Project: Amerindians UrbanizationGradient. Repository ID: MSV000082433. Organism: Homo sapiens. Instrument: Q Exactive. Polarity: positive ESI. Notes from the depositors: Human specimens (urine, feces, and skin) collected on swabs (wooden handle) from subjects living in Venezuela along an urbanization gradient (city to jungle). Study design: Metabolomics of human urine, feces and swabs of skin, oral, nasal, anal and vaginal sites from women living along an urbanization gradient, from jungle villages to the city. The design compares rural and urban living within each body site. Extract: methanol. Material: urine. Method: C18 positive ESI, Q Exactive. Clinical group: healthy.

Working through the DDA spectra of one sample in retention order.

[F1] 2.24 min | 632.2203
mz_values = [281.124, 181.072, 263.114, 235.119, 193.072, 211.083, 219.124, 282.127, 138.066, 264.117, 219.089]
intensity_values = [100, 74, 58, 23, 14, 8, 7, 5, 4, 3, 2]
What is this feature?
Not annotated.

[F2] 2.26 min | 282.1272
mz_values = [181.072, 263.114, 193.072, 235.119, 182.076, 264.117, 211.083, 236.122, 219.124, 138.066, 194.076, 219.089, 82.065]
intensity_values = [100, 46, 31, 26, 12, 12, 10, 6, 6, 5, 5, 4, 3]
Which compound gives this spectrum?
Unassigned.

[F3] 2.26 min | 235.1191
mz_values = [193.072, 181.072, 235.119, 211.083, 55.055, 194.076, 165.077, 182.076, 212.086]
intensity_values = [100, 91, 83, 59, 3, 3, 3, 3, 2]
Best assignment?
Likely formula C11H14N4O2 ([M+H]+, ion C11H15N4O2+). Class: Imidazopyrimidines.
Annotated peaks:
181.072 C7H9N4O2+ (C4H6 lost)
193.072 C8H9N4O2+ (C3H6 lost)
235.119 precursor
Structure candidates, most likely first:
3,7-dimethyl-1-(2-methylprop-2-enyl)purine-2,6-dione, C=C(C)Cn1c(=O)c2c(ncn2C)n(C)c1=O as [M+H]+ 0.13
CC(CO)Cn1c(=O)c2c(ncn2C)n(C)c1=O as [M+H-H2O]+ (in silico) 0.03
none of these 0.84

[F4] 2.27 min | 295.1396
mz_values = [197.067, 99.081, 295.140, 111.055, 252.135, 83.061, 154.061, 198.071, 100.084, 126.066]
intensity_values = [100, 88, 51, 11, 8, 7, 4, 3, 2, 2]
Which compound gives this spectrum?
Likely formula C13H18N4O4 ([M+H]+, ion C13H19N4O4+). Class: Imidazopyrimidines.
Annotated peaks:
83.061 C4H7N2+
99.081 C6H11O+ (C7H8N4O3 lost)
111.055 C5H7N2O+ (C8H12N2O3 lost)
154.061 C6H8N3O2+ (C7H11NO2 lost)
197.067 C7H9N4O3+ (C6H10O lost)
252.135 C12H18N3O3+ (HNCO lost)
295.140 precursor
Structure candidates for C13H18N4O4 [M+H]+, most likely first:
CC(=O)CCCCOc1nc2c(c(=O)[nH]c(=O)n2C)n1C (in silico) 0.20
3,7-dimethyl-1-(5-oxohexyl)-9H-purine-2,6,8-trione, CC(=O)CCCCn1c(=O)c2c([nH]c(=O)n2C)n(C)c1=O 0.05
none of these 0.75

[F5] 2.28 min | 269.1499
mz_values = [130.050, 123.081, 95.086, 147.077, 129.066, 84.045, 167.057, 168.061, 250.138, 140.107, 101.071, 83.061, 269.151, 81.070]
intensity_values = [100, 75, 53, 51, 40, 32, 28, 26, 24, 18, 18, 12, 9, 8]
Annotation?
Level 3: related to the [M+H]+ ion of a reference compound, CCCCC=CC(=O)NC(CCC(N)=O)C(=O)O, with +C (+12.0000 Da). So [M+H]+ of C13H20N2O4. The scaffold is a hypothesis.
Annotated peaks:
81.070 C6H9+ (C7H12N2O4 lost)
83.061 C4H7N2+ (C9H14O4 lost)
84.045 C4H6NO+ (C9H15NO3 lost)
95.086 C7H11+ (C6H10N2O4 lost)
101.071 C4H9N2O+ (C9H12O3 lost)
123.081 C8H11O+ (C5H10N2O3 lost)
129.066 C5H9N2O2+ (C8H12O2 lost)
130.050 C5H8NO3+ (C8H13NO lost)
140.107 C8H14NO+ (C5H7NO3 lost)
147.077 C5H11N2O3+ (C8H10O lost)
269.151 precursor

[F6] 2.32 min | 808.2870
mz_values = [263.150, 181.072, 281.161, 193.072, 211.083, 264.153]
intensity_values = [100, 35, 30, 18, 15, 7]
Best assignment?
No confident match or formula.

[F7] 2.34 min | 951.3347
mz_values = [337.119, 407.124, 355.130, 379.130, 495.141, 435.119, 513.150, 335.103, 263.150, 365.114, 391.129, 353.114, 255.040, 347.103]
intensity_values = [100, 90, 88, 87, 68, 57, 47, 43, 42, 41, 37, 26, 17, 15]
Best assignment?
No annotation.

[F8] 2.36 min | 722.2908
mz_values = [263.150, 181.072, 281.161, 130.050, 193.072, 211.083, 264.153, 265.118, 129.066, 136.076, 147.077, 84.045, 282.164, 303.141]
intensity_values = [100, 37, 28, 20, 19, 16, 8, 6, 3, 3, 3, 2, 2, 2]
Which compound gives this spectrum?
Level 4: C29H47N5O14S | [M+H]+.
Annotated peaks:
130.050 C5H8NO3+
181.072 C7H9N4O2+
193.072 C8H9N4O2+
211.083 C8H11N4O3+
265.118 C13H17N2O4+

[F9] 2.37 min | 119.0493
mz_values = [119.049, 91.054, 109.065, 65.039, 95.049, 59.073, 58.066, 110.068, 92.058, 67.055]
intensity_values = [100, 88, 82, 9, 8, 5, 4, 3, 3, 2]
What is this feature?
Composition C8H7O+; not identified further.
Annotated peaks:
65.039 C5H5+ (C3H2O lost)
91.054 C7H7+ (CO lost)
119.049 precursor

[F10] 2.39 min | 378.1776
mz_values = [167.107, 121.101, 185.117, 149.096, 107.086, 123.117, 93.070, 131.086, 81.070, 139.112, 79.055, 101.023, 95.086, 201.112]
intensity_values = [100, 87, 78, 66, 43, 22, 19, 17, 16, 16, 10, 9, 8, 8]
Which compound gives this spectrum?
Likely formula C16H24O9 ([M+NH4]+, ion C16H28NO9+).
Annotated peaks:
79.055 C6H7+
81.070 C6H9+
93.070 C7H9+
95.086 C7H11+
101.023 C4H5O3+
107.086 C8H11+
121.101 C9H13+
123.117 C9H15+
131.086 C10H11+
139.112 C9H15O+
149.096 C10H13O+
167.107 C10H15O2+
185.117 C10H17O3+ (C6H11NO6 lost)
201.112 C10H17O4+ (C6H11NO5 lost)

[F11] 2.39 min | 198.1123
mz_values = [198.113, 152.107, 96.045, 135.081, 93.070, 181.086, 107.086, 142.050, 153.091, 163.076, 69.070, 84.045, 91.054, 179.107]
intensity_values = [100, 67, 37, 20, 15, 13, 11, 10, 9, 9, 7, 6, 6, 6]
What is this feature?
Likely formula C10H15NO3 ([M+H]+, ion C10H16NO3+).
Annotated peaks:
69.070 C5H9+ (C5H7NO3 lost)
84.045 C4H6NO+ (C6H10O2 lost)
91.054 C7H7+ (C3H9NO3 lost)
93.070 C7H9+ (C3H7NO3 lost)
96.045 C5H6NO+ (C5H10O2 lost)
107.086 C8H11+ (C2H5NO3 lost)
135.081 C9H11O+ (CH5NO2 lost)
142.050 C6H8NO3+ (C4H8 lost)
152.107 C9H14NO+ (CH2O2 lost)
153.091 C9H13O2+ (CH3NO lost)
163.076 C10H11O2+ (H2O + NH3 lost)
181.086 C10H13O3+ (NH3 lost)
198.113 precursor

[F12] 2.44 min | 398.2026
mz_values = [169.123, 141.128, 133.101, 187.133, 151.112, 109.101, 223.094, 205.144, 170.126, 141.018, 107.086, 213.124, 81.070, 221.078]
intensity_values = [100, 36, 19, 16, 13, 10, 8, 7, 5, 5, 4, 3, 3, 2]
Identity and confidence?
Likely formula C16H28O10 ([M+NH4]+, ion C16H32NO10+).
Annotated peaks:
109.101 C8H13+
133.101 C10H13+
141.018 C6H5O4+
141.128 C9H17O+
151.112 C10H15O+
169.123 C10H17O2+
187.133 C10H19O3+
205.144 C10H21O4+ (C6H11NO6 lost)

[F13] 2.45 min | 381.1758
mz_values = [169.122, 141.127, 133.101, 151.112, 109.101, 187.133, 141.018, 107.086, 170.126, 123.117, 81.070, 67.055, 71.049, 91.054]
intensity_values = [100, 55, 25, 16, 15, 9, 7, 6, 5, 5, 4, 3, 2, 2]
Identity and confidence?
Likely formula C16H28O10 ([M+H]+, ion C16H29O10+).
Annotated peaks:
81.070 C6H9+
107.086 C8H11+
109.101 C8H13+
123.117 C9H15+
133.101 C10H13+
141.018 C6H5O4+
141.127 C9H17O+
151.112 C10H15O+
169.122 C10H17O2+
187.133 C10H19O3+ (C6H10O7 lost)

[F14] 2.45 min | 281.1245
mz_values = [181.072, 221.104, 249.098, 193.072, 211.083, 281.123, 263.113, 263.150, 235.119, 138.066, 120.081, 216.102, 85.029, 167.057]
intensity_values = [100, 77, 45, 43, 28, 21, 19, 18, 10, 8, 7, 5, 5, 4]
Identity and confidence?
Likely formula C12H16N4O4 ([M+H]+, ion C12H17N4O4+). Class: Imidazopyrimidines.
Annotated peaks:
85.029 C4H5O2+ (C8H12N4O2 lost)
120.081 C8H10N+ (C4H7N3O4 lost)
138.066 C6H8N3O+ (C6H9NO3 lost)
167.057 C6H7N4O2+ (C6H10O2 lost)
181.072 C7H9N4O2+ (C5H8O2 lost)
193.072 C8H9N4O2+ (C4H8O2 lost)
211.083 C8H11N4O3+ (C4H6O lost)
221.104 C10H13N4O2+ (C2H4O2 lost)
235.119 C11H15N4O2+ (CH2O2 lost)
249.098 C11H13N4O3+ (CH4O lost)
263.113 C12H15N4O3+ (H2O lost)
281.123 precursor
Structure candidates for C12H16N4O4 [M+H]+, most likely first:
methyl 4-(3,7-dimethyl-2,6-dioxopurin-1-yl)butanoate, COC(=O)CCCn1c(=O)c2c(ncn2C)n(C)c1=O (in silico) 0.22
none of these 0.78

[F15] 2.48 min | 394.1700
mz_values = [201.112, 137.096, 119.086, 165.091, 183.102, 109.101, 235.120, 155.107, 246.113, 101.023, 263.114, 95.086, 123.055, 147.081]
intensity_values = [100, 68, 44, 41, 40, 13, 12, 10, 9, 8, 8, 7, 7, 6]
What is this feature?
Likely formula C16H24O10 ([M+NH4]+, ion C16H28NO10+).
Annotated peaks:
95.086 C7H11+
101.023 C4H5O3+
109.101 C8H13+
119.086 C9H11+
137.096 C9H13O+
147.081 C10H11O+
155.107 C9H15O2+
165.091 C10H13O2+
183.102 C10H15O3+
201.112 C10H17O4+ (C6H11NO6 lost)
235.120 C13H17NO3+•
246.113 C14H16NO3+ (C2H12O7 lost)
263.114 C11H19O7+ (C5H9NO3 lost)

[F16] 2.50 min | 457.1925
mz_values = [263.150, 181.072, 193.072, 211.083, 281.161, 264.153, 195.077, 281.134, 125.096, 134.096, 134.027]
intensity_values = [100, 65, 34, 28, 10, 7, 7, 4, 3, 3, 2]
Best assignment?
Likely formula C19H28N4O9 ([M+H]+, ion C19H29N4O9+). Class: Organooxygen compounds.
Annotated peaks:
181.072 C7H9N4O2+
193.072 C8H9N4O2+
211.083 C8H11N4O3+
281.161 C13H21N4O3+ (C6H8O6 lost)
Structure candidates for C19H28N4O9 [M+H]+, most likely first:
CC(CCCCn1c(=O)c2c(ncn2C)n(C)c1=O)OC1OC(C(=O)O)C(O)C(O)C1O (in silico) 0.18
Cn1cnc2c1c(=O)n(CCCC(C)(C)OC1OC(C(=O)O)C(O)C(O)C1O)c(=O)n2C (in silico) 0.03
none of these 0.79

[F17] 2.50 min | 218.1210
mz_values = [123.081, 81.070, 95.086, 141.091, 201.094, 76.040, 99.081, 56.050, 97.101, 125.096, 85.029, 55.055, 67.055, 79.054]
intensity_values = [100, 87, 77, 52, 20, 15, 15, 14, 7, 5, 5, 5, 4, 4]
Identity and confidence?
Best ion formula, uncertain: C10H20NO2S+.
Annotated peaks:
55.055 C4H7+ (C6H13NO2S lost)
56.050 C3H6N+ (C7H14O2S lost)
67.055 C5H7+ (C5H13NO2S lost)
76.040 C2H6NO2+ (C8H14S lost)
79.054 C6H7+ (C4H13NO2S lost)
81.070 C6H9+ (C4H11NO2S lost)
85.029 C4H5O2+ (C6H15NS lost)
95.086 C7H11+ (C3H9NO2S lost)
97.101 C7H13+ (C3H7NO2S lost)
99.081 C6H11O+ (C4H9NOS lost)
123.081 C8H11O+ (C2H9NOS lost)
125.096 C8H13O+ (C2H7NOS lost)
141.091 C8H13O2+ (C2H7NS lost)
201.094 C10H17O2S+ (NH3 lost)

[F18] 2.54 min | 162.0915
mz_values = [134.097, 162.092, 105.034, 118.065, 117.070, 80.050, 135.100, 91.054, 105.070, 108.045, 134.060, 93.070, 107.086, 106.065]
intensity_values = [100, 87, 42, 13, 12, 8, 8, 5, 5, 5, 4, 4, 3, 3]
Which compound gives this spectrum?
Composition C10H12NO+; not identified further.
Annotated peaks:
80.050 C5H6N+ (C5H6O lost)
91.054 C7H7+ (C3H5NO lost)
105.034 C7H5O+ (C3H7N lost)
105.070 C8H9+ (C2H3NO lost)
108.045 C6H6NO+ (C4H6 lost)
117.070 C9H9+ (CH3NO lost)
118.065 C8H8N+ (C2H4O lost)
134.060 C8H8NO+ (C2H4 lost)
134.097 C9H12N+ (CO lost)
162.092 precursor

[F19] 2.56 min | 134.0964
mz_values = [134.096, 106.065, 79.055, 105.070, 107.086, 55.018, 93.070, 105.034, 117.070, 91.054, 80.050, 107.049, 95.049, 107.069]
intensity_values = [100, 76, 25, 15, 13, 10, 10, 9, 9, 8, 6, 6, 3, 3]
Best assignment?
Composition C9H12N+; not identified further.
Annotated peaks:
79.055 C6H7+ (C3H5N lost)
80.050 C5H6N+ (C4H6 lost)
91.054 C7H7+ (C2H5N lost)
93.070 C7H9+ (C2H3N lost)
105.070 C8H9+ (CH3N lost)
106.065 C7H8N+ (C2H4 lost)
107.086 C8H11+ (HCN lost)
117.070 C9H9+ (NH3 lost)
134.096 precursor

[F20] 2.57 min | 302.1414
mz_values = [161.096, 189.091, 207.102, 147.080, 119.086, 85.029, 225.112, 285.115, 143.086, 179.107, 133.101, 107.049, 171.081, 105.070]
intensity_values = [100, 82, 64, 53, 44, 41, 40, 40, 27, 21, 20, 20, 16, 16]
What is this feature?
Likely formula C14H20O4S ([M+NH4]+, ion C14H24NO4S+).
Annotated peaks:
85.029 C4H5O2+
105.070 C8H9+ (C6H15NO4S lost)
107.049 C7H7O+ (C7H17NO3S lost)
119.086 C9H11+ (C5H13NO4S lost)
133.101 C10H13+ (C4H11NO4S lost)
143.086 C11H11+ (C3H13NO4S lost)
147.080 C10H11O+ (C4H13NO3S lost)
161.096 C11H13O+ (C3H11NO3S lost)
171.081 C12H11O+ (C2H13NO3S lost)
179.107 C11H15O2+ (C3H9NO2S lost)
189.091 C12H13O2+ (C2H11NO2S lost)
207.102 C12H15O3+ (C2H9NOS lost)
225.112 C12H17O4+ (C2H7NS lost)
285.115 C14H21O4S+ (NH3 lost)

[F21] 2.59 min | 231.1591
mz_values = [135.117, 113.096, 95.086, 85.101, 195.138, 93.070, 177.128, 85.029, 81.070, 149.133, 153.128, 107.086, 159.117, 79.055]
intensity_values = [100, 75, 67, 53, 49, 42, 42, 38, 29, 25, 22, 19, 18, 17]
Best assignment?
Likely formula C12H22O4 ([M+H]+, ion C12H23O4+).
Annotated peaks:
79.055 C6H7+ (C6H16O4 lost)
81.070 C6H9+ (C6H14O4 lost)
85.029 C4H5O2+ (C8H18O2 lost)
85.101 C6H13+ (C6H10O4 lost)
93.070 C7H9+ (C5H14O4 lost)
95.086 C7H11+ (C5H12O4 lost)
107.086 C8H11+ (C4H12O4 lost)
113.096 C7H13O+ (C5H10O3 lost)
135.117 C10H15+ (C2H8O4 lost)
149.133 C11H17+ (CH6O4 lost)
153.128 C10H17O+ (C2H6O3 lost)
159.117 C12H15+ (H8O4 lost)
177.128 C12H17O+ (3 H2O lost)
195.138 C12H19O2+ (2 H2O lost)

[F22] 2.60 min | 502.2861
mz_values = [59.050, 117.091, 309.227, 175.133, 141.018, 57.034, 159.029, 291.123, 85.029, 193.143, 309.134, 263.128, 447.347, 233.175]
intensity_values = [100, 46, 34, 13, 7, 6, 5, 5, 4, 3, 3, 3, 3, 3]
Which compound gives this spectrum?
Likely formula C21H40O12 ([M+NH4]+, ion C21H44NO12+). Class: Organooxygen compounds.
Annotated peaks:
57.034 C3H5O+
59.050 C3H7O+
85.029 C4H5O2+
117.091 C6H13O2+
141.018 C6H5O4+
159.029 C6H7O5+
175.133 C9H19O3+
309.227 C15H33O6+ (C6H11NO6 lost)

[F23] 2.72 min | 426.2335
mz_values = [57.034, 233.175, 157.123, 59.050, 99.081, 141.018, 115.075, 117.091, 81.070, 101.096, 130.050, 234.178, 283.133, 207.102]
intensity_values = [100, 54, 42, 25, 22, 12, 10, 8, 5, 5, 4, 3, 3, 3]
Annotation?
Likely formula C18H32O10 ([M+NH4]+, ion C18H36NO10+).
Annotated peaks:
57.034 C3H5O+
59.050 C3H7O+
81.070 C6H9+
99.081 C6H11O+
101.096 C6H13O+
115.075 C6H11O2+
117.091 C6H13O2+
141.018 C6H5O4+
157.123 C9H17O2+
233.175 C12H25O4+ (C6H11NO6 lost)

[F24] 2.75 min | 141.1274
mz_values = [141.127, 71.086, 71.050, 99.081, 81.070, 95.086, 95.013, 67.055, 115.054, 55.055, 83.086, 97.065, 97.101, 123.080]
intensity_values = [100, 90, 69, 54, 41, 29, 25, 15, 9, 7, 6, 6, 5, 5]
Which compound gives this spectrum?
Composition C9H17O+; not identified further. May be an in-source fragment.
Annotated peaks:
55.055 C4H7+ (C5H10O lost)
67.055 C5H7+ (C4H10O lost)
71.050 C4H7O+ (C5H10 lost)
71.086 C5H11+ (C4H6O lost)
81.070 C6H9+ (C3H8O lost)
83.086 C6H11+ (C3H6O lost)
95.086 C7H11+ (C2H6O lost)
97.065 C6H9O+ (C3H8 lost)
97.101 C7H13+ (C2H4O lost)
99.081 C6H11O+ (C3H6 lost)
141.127 precursor

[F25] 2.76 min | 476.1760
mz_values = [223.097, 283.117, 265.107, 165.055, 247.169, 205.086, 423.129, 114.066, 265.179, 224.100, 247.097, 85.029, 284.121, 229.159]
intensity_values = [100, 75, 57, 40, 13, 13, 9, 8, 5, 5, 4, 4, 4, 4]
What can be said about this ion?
Likely formula C20H26O12 ([M+NH4]+, ion C20H30NO12+).
Annotated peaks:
85.029 C4H5O2+
165.055 C9H9O3+
205.086 C12H13O3+
223.097 C12H15O4+
247.097 C14H15O4+
247.169 C16H23O2+
265.107 C14H17O5+
265.179 C16H25O3+
283.117 C14H19O6+ (C6H11NO6 lost)
423.129 C20H23O10+ (2 H2O + NH3 lost)

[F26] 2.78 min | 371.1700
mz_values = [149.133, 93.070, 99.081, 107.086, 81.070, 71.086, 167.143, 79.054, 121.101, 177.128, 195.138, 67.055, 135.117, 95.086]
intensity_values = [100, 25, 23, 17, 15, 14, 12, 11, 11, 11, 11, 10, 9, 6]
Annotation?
Composition C18H27O8+; not identified further. This ion alone may not settle the call.
Annotated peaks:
67.055 C5H7+
71.086 C5H11+
79.054 C6H7+
81.070 C6H9+
93.070 C7H9+
95.086 C7H11+
99.081 C6H11O+
107.086 C8H11+
121.101 C9H13+
135.117 C10H15+
149.133 C11H17+
167.143 C11H19O+
177.128 C12H17O+ (C6H10O7 lost)
195.138 C12H19O2+ (C6H8O6 lost)

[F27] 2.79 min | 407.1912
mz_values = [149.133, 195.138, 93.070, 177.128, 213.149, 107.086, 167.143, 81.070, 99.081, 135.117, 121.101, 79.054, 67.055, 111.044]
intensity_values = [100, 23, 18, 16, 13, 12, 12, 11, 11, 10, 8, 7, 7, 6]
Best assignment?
Likely formula C18H30O10 ([M+H]+, ion C18H31O10+).
Annotated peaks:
67.055 C5H7+
79.054 C6H7+
81.070 C6H9+
93.070 C7H9+
99.081 C6H11O+
107.086 C8H11+
111.044 C6H7O2+
121.101 C9H13+
135.117 C10H15+
149.133 C11H17+
167.143 C11H19O+
177.128 C12H17O+
195.138 C12H19O2+
213.149 C12H21O3+ (C6H10O7 lost)

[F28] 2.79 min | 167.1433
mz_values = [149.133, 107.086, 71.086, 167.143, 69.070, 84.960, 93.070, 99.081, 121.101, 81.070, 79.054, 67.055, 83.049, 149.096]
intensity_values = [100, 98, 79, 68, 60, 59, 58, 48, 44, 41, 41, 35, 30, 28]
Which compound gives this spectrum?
Likely formula C11H18O ([M+H]+, ion C11H19O+).
Annotated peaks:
67.055 C5H7+ (C6H12O lost)
69.070 C5H9+ (C6H10O lost)
71.086 C5H11+ (C6H8O lost)
79.054 C6H7+ (C5H12O lost)
81.070 C6H9+ (C5H10O lost)
83.049 C5H7O+ (C6H12 lost)
93.070 C7H9+ (C4H10O lost)
99.081 C6H11O+ (C5H8 lost)
107.086 C8H11+ (C3H8O lost)
121.101 C9H13+ (C2H6O lost)
149.133 C11H17+ (H2O lost)
167.143 precursor

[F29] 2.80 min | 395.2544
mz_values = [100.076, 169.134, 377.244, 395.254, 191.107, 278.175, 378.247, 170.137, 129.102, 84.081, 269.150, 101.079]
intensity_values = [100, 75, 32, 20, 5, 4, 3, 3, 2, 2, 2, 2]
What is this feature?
Best ion formula, uncertain: C21H35N2O5+.
Annotated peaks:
100.076 C5H10NO+
169.134 C9H17N2O+
191.107 C12H15O2+
278.175 C16H24NO3+ (C5H11NO2 lost)
377.244 C21H33N2O4+ (H2O lost)
395.254 precursor

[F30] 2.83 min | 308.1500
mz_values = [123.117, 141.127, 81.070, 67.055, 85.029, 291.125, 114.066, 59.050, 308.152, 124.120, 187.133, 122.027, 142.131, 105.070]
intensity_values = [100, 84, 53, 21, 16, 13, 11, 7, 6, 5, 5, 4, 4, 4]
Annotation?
Formula only (level 4): C16H18O5, [M+NH4]+.
Annotated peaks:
59.050 C3H7O+
67.055 C5H7+
81.070 C6H9+
85.029 C4H5O2+
105.070 C8H9+
123.117 C9H15+ (C7H7NO5 lost)
141.127 C9H17O+ (C7H5NO4 lost)
187.133 C10H19O3+ (C6H3NO2 lost)
291.125 C16H19O5+ (NH3 lost)
308.152 precursor

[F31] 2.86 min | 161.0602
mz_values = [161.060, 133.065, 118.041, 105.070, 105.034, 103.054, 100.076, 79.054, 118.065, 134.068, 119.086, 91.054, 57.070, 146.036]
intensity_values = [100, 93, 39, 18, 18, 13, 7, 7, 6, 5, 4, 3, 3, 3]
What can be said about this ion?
Composition C10H9O2+; not identified further.
Annotated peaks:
79.054 C6H7+ (C4H2O2 lost)
103.054 C8H7+ (C2H2O2 lost)
105.034 C7H5O+ (C3H4O lost)
105.070 C8H9+ (C2O2 lost)
118.041 C8H6O+•
133.065 C9H9O+ (CO lost)
161.060 precursor

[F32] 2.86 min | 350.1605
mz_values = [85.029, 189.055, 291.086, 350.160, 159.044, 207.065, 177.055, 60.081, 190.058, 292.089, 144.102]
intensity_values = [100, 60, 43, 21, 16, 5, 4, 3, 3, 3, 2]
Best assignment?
Composition C18H24NO6+; not identified further.
Annotated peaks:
85.029 C4H5O2+
159.044 C10H7O2+ (C8H17NO4 lost)
189.055 C11H9O3+ (C7H15NO3 lost)
207.065 C11H11O4+ (C7H13NO2 lost)
291.086 C15H15O6+ (C3H9N lost)
350.160 precursor

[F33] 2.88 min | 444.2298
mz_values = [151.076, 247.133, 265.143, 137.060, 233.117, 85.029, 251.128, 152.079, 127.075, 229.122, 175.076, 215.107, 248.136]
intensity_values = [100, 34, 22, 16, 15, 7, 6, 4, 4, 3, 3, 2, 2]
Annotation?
No confident match or formula.
